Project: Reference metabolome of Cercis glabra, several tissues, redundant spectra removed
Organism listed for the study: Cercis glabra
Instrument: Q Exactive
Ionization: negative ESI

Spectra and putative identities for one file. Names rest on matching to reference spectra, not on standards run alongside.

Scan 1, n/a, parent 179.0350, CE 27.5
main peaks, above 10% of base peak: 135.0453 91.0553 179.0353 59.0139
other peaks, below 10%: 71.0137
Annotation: Ion C9H7O4-, likely [M-H]- of C9H8O4; structure open.
Annotated peaks: 59.0139 = C2H3O2-; 71.0137 = C3H3O2-; 91.0553 = C7H7-; 135.0453 = C8H7O2-; 179.0353 = precursor

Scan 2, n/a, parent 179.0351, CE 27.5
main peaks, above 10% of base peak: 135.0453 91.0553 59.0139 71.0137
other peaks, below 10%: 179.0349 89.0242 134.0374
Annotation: Ion C9H7O4-, likely [M-H]- of C9H8O4; structure open.
Annotated peaks: 59.0139 = C2H3O2-; 71.0137 = C3H3O2-; 91.0553 = C7H7-; 135.0453 = C8H7O2-; 179.0349 = precursor

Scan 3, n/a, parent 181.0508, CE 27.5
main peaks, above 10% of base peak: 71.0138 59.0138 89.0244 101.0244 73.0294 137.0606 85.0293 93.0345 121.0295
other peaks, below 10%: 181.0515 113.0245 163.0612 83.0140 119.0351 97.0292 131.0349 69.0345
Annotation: Ion formula C9H9O4-; adduct and structure open.
Annotated peaks: 59.0138 = C2H3O2-; 71.0138 = C3H3O2-; 73.0294 = C3H5O2-; 83.0140 = C4H3O2-; 85.0293 = C4H5O2-; 89.0244 = C3H5O3-; 93.0345 = C6H5O-; 101.0244 = C4H5O3-; 113.0245 = C5H5O3-; 121.0295 = C7H5O2-; 137.0606 = C8H9O2-; 181.0515 = precursor

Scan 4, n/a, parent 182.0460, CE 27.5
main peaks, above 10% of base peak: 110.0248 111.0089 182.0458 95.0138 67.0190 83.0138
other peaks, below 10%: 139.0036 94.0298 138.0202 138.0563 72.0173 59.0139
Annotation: Ion C8H8NO4-, likely [M-H]- of C8H9NO4; structure open.
Annotated peaks: 67.0190 = C4H3O-; 83.0138 = C4H3O2-; 94.0298 = C5H4NO-; 95.0138 = C5H3O2-; 110.0248 = C5H4NO2-; 111.0089 = C5H3O3-; 182.0458 = precursor
Ranked candidates for C8H9NO4 [M-H]-: CC(O)C1(O)C2OC2C2(C#N)OC21 (0.13); Trichoviridin, [C-]#[N+]C12OC1C(O)(C(C)O)C1OC12 (0.13); CC(O)C(=O)NC(=O)c1ccco1 (in silico) (0.08); none of these (0.66)

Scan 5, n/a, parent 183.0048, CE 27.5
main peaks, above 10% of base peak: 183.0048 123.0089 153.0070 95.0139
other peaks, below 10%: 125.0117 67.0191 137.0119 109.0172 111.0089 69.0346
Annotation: Putatively 2,4-Dinitrophenol (C6H4N2O5, [M-H]-): c1cc(O)c([N+](=O)[O-])cc1[N+](=O)[O-]. Belongs to Benzenoids > Phenols.
Annotated peaks: 67.0191 = C4H3O-; 95.0139 = C5H3O2-; 183.0048 = precursor

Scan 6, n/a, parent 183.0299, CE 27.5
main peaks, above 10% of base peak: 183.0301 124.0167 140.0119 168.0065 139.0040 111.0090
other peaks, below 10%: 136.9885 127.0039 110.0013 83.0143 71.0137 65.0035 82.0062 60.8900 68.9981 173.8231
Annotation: Methylgallate, C8H8O5, [M-H]-, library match (level 2). SMILES COC(=O)c1cc(O)c(O)c(O)c1 Isomers are not excluded. (Benzene and substituted derivatives).
Annotated peaks: 111.0090 = C5H3O3-; 124.0167 = C6H4O3-•; 127.0039 = C5H3O4-; 140.0119 = C6H4O4-•; 168.0065 = C7H4O5-•; 183.0301 = precursor

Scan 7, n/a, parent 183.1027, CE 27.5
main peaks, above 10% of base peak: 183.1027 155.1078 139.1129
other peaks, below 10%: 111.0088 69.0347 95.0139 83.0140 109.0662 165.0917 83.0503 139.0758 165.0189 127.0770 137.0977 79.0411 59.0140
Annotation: Ion formula C10H15O3-; adduct and structure open.
Annotated peaks: 59.0140 = C2H3O2-; 69.0347 = C4H5O-; 79.0411 = C2H7O3-; 83.0140 = C4H3O2-; 83.0503 = C5H7O-; 95.0139 = C5H3O2-; 109.0662 = C7H9O-; 111.0088 = C5H3O3-; 127.0770 = C7H11O2-; 137.0977 = C9H13O-; 139.0758 = C8H11O2-; 139.1129 = C9H15O-; 155.1078 = C9H15O2-; 165.0917 = C10H13O2-; 183.1027 = precursor

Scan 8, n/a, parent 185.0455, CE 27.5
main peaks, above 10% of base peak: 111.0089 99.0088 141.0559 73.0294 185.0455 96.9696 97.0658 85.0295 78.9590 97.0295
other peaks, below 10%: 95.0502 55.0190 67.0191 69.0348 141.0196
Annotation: Ion formula C8H9O5-; adduct and structure open.
Annotated peaks: 55.0190 = C3H3O-; 67.0191 = C4H3O-; 69.0348 = C4H5O-; 73.0294 = C3H5O2-; 85.0295 = C4H5O2-; 95.0502 = C6H7O-; 97.0295 = C5H5O2-; 97.0658 = C6H9O-; 99.0088 = C4H3O3-; 111.0089 = C5H3O3-; 141.0196 = C6H5O4-; 141.0559 = C7H9O3-; 185.0455 = precursor

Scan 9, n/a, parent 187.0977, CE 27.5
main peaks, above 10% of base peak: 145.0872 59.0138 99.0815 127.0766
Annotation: Ion formula C9H15O4-; adduct and structure open.
Annotated peaks: 59.0138 = C2H3O2-; 99.0815 = C6H11O-; 127.0766 = C7H11O2-; 145.0872 = C7H13O3-

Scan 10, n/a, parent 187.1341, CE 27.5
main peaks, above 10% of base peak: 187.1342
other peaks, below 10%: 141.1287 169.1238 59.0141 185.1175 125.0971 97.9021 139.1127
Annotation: Ion formula C10H19O3-; adduct and structure open.
Annotated peaks: 59.0141 = C2H3O2-; 125.0971 = C8H13O-; 139.1127 = C9H15O-; 141.1287 = C9H17O-; 169.1238 = C10H17O2-; 187.1342 = precursor

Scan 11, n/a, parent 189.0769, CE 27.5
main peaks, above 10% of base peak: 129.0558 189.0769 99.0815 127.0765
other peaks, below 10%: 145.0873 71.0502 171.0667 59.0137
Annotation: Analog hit: 2-Isopropylmalic acid | CC(C)C(O)(CC(=O)O)C(=O)O | [M-H]- | delta +14.0157 | +CH2. (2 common, 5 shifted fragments) Formula C8H14O5, [M-H]-. Most simply one more CH2 (methylated form or homolog), position undetermined.
Annotated peaks: 59.0137 = C2H3O2-; 71.0502 = C4H7O-; 99.0815 = C6H11O-; 127.0765 = C7H11O2-; 129.0558 = C6H9O3-; 145.0873 = C7H13O3-; 171.0667 = C8H11O4-; 189.0769 = precursor

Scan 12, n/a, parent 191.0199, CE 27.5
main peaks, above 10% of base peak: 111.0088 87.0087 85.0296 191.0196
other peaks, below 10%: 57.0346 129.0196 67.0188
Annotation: C6H8O7, seen as [M-H]-. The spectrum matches Citric acid, C(=O)(O)CC(O)(CC(=O)O)C(=O)O (MSI level 2). Class: Organic acids and derivatives / Carboxylic acids and derivatives.
Annotated peaks: 57.0346 = C3H5O-; 67.0188 = C4H3O-; 85.0296 = C4H5O2-; 87.0087 = C3H3O3-; 111.0088 = C5H3O3-; 129.0196 = C5H5O4-; 191.0196 = precursor

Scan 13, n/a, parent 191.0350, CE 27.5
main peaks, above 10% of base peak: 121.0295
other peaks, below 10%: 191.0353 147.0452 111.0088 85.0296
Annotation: Ion C10H7O4-, likely [M-H]- of C10H8O4; structure open.
Annotated peaks: 111.0088 = C5H3O3-; 121.0295 = C7H5O2-; 147.0452 = C9H7O2-; 191.0353 = precursor

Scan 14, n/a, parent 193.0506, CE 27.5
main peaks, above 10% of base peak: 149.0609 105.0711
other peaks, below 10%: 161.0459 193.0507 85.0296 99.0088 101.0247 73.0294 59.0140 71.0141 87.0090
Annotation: Ion C10H9O4-, likely [M-H]- of C10H10O4; structure open.
Annotated peaks: 59.0140 = C2H3O2-; 71.0141 = C3H3O2-; 73.0294 = C3H5O2-; 85.0296 = C4H5O2-; 99.0088 = C4H3O3-; 101.0247 = C4H5O3-; 105.0711 = C8H9-; 149.0609 = C9H9O2-; 193.0507 = precursor

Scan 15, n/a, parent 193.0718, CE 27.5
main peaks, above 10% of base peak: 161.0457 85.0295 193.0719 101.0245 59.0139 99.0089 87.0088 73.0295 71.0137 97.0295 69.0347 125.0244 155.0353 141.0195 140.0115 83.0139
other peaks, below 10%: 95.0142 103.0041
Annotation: Formula C7H14O6, ion [M-H]-. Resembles Quebrachitol (COC1C(O)C(O)C(O)C(O)C1O) but not peak for peak; possibly an isomer. Class: Organooxygen compounds.
Annotated peaks: 59.0139 = C2H3O2-; 69.0347 = C4H5O-; 71.0137 = C3H3O2-; 73.0295 = C3H5O2-; 83.0139 = C4H3O2-; 85.0295 = C4H5O2-; 87.0088 = C3H3O3-; 97.0295 = C5H5O2-; 99.0089 = C4H3O3-; 101.0245 = C4H5O3-; 125.0244 = C6H5O3-; 141.0195 = C6H5O4-; 161.0457 = C6H9O5-; 193.0719 = precursor

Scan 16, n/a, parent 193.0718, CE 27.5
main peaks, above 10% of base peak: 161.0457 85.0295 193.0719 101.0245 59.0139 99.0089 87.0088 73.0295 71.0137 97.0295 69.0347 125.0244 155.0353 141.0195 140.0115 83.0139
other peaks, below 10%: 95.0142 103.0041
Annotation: Formula C7H14O6, ion [M-H]-. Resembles Quebrachitol (COC1C(O)C(O)C(O)C(O)C1O) but not peak for peak; possibly an isomer. Stereochemistry is not determined. Belongs to Organic oxygen compounds / Organooxygen compounds.
Annotated peaks: 59.0139 = C2H3O2-; 69.0347 = C4H5O-; 71.0137 = C3H3O2-; 73.0295 = C3H5O2-; 83.0139 = C4H3O2-; 85.0295 = C4H5O2-; 87.0088 = C3H3O3-; 97.0295 = C5H5O2-; 99.0089 = C4H3O3-; 101.0245 = C4H5O3-; 125.0244 = C6H5O3-; 141.0195 = C6H5O4-; 161.0457 = C6H9O5-; 193.0719 = precursor

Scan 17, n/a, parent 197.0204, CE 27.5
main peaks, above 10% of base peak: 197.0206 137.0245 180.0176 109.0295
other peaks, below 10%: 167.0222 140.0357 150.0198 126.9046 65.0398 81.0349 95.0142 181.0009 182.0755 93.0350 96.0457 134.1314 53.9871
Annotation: Level 2: 4,6-dinitro-o-cresol | C7H6N2O5 | [M-H]- | Cc1cc([N+](=O)[O-])cc([N+](=O)[O-])c1O. (Benzenoids / Phenols).
Annotated peaks: 65.0398 = C5H5-; 81.0349 = C5H5O-; 93.0350 = C6H5O-; 109.0295 = C6H5O2-; 180.0176 = C7H4N2O4-•; 197.0206 = precursor

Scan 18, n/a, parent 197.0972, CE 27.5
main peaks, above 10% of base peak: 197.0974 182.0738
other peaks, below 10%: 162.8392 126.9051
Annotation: Ion C14H13O-, likely [M-H]- of C14H14O; structure open.
Annotated peaks: 182.0738 = C13H10O-•; 197.0974 = precursor

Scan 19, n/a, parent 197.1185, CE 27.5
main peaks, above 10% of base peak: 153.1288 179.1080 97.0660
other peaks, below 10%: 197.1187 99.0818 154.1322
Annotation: Ion formula C11H17O3-; adduct and structure open.
Annotated peaks: 97.0660 = C6H9O-; 99.0818 = C6H11O-; 153.1288 = C10H17O-; 179.1080 = C11H15O2-; 197.1187 = precursor

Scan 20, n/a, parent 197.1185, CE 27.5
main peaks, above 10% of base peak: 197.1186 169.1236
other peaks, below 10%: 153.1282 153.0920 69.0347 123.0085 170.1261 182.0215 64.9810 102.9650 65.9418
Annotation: Ion formula C11H17O3-; adduct and structure open.
Annotated peaks: 69.0347 = C4H5O-; 153.0920 = C9H13O2-; 153.1282 = C10H17O-; 169.1236 = C10H17O2-; 197.1186 = precursor

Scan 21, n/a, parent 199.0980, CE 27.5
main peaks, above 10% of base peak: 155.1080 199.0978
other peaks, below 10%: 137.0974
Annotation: Ion C10H15O4-, likely [M-H]- of C10H16O4; structure open.
Annotated peaks: 137.0974 = C9H13O-; 155.1080 = C9H15O2-; 199.0978 = precursor
Ranked candidates for C10H16O4 [M-H]-: 2,7-dimethyloct-4-enedioic acid, CC(CC=CCC(C)C(=O)O)C(=O)O (0.11); 2,6R-Dimethyl-2E-octen-1,8-dioic acid, CC(=CCCC(C)CC(=O)O)C(=O)O (0.07); none of these (0.82)

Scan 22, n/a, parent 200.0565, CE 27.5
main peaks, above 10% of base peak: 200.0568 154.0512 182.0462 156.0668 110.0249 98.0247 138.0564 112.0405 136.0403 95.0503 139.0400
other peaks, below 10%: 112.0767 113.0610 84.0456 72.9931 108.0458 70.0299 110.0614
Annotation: Ion formula C8H10NO5-; adduct and structure open.
Annotated peaks: 70.0299 = C3H4NO-; 72.9931 = C2HO3-; 84.0456 = C4H6NO-; 95.0503 = C6H7O-; 98.0247 = C4H4NO2-; 108.0458 = C6H6NO-; 110.0249 = C5H4NO2-; 110.0614 = C6H8NO-; 112.0405 = C5H6NO2-; 112.0767 = C6H10NO-; 113.0610 = C6H9O2-; 136.0403 = C7H6NO2-; 138.0564 = C7H8NO2-; 139.0400 = C7H7O3-; 154.0512 = C7H8NO3-; 156.0668 = C7H10NO3-; 182.0462 = C8H8NO4-; 200.0568 = precursor

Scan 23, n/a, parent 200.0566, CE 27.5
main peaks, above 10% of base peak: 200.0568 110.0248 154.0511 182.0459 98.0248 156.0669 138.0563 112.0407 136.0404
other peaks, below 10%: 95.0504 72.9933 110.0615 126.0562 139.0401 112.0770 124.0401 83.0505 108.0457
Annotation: Ion formula C8H10NO5-; adduct and structure open.
Annotated peaks: 72.9933 = C2HO3-; 83.0505 = C5H7O-; 95.0504 = C6H7O-; 98.0248 = C4H4NO2-; 108.0457 = C6H6NO-; 110.0248 = C5H4NO2-; 110.0615 = C6H8NO-; 112.0407 = C5H6NO2-; 112.0770 = C6H10NO-; 124.0401 = C6H6NO2-; 126.0562 = C6H8NO2-; 136.0404 = C7H6NO2-; 138.0563 = C7H8NO2-; 139.0401 = C7H7O3-; 154.0511 = C7H8NO3-; 156.0669 = C7H10NO3-; 182.0459 = C8H8NO4-; 200.0568 = precursor

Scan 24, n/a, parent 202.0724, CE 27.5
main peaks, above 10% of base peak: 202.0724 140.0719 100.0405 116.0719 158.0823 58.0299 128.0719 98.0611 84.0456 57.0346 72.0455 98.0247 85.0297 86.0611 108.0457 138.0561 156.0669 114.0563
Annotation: Ion formula C8H12NO5-; adduct and structure open.
Annotated peaks: 57.0346 = C3H5O-; 58.0299 = C2H4NO-; 72.0455 = C3H6NO-; 84.0456 = C4H6NO-; 85.0297 = C4H5O2-; 86.0611 = C4H8NO-; 98.0247 = C4H4NO2-; 98.0611 = C5H8NO-; 100.0405 = C4H6NO2-; 108.0457 = C6H6NO-; 114.0563 = C5H8NO2-; 116.0719 = C5H10NO2-; 128.0719 = C6H10NO2-; 138.0561 = C7H8NO2-; 140.0719 = C7H10NO2-; 156.0669 = C7H10NO3-; 158.0823 = C7H12NO3-; 202.0724 = precursor

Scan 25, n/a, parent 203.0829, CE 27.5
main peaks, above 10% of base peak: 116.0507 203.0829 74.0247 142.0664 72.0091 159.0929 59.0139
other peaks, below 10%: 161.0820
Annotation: Tryptophan, C11H12N2O2, [M-H]-, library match (level 2). SMILES NC(Cc1c[nH]c2ccccc12)C(=O)O. Compound class: Indoles and derivatives.
Annotated peaks: 72.0091 = C2H2NO2-; 74.0247 = C2H4NO2- glycinate; 116.0507 = C8H6N- (*c1c[nH]c2ccccc12); 142.0664 = C10H8N-; 159.0929 = C10H11N2-; 203.0829 = precursor

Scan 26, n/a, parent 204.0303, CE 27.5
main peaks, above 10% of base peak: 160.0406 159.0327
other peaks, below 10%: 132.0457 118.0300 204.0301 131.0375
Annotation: Ion C10H6NO4-, likely [M-H]- of C10H7NO4; structure open.
Annotated peaks: 118.0300 = C7H4NO-; 132.0457 = C8H6NO-; 159.0327 = C9H5NO2-•; 160.0406 = C9H6NO2-; 204.0301 = precursor

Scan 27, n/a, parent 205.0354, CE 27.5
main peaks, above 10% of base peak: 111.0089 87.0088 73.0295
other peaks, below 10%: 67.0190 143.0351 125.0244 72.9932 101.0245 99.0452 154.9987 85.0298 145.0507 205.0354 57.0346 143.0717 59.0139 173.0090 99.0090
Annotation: Ion C7H9O7-, likely [M-H]- of C7H10O7; structure open. Likely class: Carboxylic acids and derivatives.
Annotated peaks: 67.0190 = C4H3O-; 72.9932 = C2HO3-; 73.0295 = C3H5O2-; 87.0088 = C3H3O3-; 99.0452 = C5H7O2-; 101.0245 = C4H5O3-; 111.0089 = C5H3O3-; 125.0244 = C6H5O3-; 143.0351 = C6H7O4-; 205.0354 = precursor

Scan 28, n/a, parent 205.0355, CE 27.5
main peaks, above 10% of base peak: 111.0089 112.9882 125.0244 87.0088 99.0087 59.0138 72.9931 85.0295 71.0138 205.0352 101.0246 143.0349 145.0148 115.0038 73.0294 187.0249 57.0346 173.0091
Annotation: Ion formula C7H9O7-; adduct and structure open.
Annotated peaks: 57.0346 = C3H5O-; 59.0138 = C2H3O2-; 71.0138 = C3H3O2-; 72.9931 = C2HO3-; 73.0294 = C3H5O2-; 85.0295 = C4H5O2-; 87.0088 = C3H3O3-; 99.0087 = C4H3O3-; 101.0246 = C4H5O3-; 111.0089 = C5H3O3-; 112.9882 = C4HO4-; 115.0038 = C4H3O4-; 125.0244 = C6H5O3-; 143.0349 = C6H7O4-; 145.0148 = C5H5O5-; 173.0091 = C6H5O6-; 187.0249 = C7H7O6-; 205.0352 = precursor

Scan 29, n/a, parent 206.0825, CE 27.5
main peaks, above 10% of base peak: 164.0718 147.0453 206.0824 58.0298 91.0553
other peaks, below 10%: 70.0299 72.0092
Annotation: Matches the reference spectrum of N-acetylphenylalanine. Formula C11H13NO3, ion [M-H]-, structure CC(=O)NC(Cc1ccccc1)C(=O)O. Belongs to Organic acids and derivatives > Carboxylic acids and derivatives.
Annotated peaks: 58.0298 = C2H4NO-; 70.0299 = C3H4NO-; 72.0092 = C2H2NO2-; 91.0553 = C7H7- (*Cc1ccccc1); 147.0453 = C9H7O2- (*C(Cc1ccccc1)C(=O)O); 164.0718 = C9H10NO2-; 206.0824 = precursor
